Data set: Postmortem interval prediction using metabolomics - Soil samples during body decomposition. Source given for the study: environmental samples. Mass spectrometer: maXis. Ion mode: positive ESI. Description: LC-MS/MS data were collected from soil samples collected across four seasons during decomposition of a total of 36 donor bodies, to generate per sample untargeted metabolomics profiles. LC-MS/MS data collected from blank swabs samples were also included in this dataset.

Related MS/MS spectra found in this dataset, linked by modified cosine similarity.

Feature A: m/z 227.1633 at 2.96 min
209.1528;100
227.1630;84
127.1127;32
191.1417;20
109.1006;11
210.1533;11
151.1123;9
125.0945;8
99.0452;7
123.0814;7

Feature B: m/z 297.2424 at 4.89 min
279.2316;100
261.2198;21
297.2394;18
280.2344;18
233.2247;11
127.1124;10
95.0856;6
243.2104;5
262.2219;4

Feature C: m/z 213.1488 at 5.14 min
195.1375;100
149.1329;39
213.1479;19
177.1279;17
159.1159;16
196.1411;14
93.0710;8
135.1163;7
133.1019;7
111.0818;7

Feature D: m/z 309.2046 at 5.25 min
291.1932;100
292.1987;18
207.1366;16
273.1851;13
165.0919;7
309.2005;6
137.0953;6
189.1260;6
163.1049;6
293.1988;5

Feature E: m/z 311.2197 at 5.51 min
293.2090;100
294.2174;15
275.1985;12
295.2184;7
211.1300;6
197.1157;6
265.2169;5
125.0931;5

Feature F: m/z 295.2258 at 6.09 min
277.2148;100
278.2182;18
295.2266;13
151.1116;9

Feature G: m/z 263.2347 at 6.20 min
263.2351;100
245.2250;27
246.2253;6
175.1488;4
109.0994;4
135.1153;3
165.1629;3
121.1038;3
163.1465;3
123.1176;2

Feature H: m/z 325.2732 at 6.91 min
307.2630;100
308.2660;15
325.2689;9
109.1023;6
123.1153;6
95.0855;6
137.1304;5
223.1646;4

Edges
F to B: +2.0165, +H2
F to D: +13.9787, +O -H2
F to H: +30.0473, +C2H6
F to E: +15.9939, +O
A to F: +68.0626, +C5H8
C to B: +84.0936, +C6H12
G to H: +62.0385, +C2H6O2

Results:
F: [M+H]+ of C18H30O3. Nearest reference: FA 18:3;O; the fit is partial. The places of the oxygens and of any double bond are not determined.
B: Likely formula C18H32O3 ([M+H]+, ion C18H33O3+).
D: Ion formula probably C18H29O4+. (p = 0.59)
H: Likely formula C20H36O3 ([M+H]+, ion C20H37O3+). (p = 0.78)
E: The ion is C18H31O4+.
A: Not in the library, but it fragments like delta-Decalactone (CCCCCC1CCCC(=O)O1) offset by +56.0262 = +C3H4O. Likely C13H22O3, observed as [M+H]+. The formula is firmer than the structure.
C: Likely formula C12H20O3 ([M+H]+, ion C12H21O3+).
G: The ion is C18H31O+.
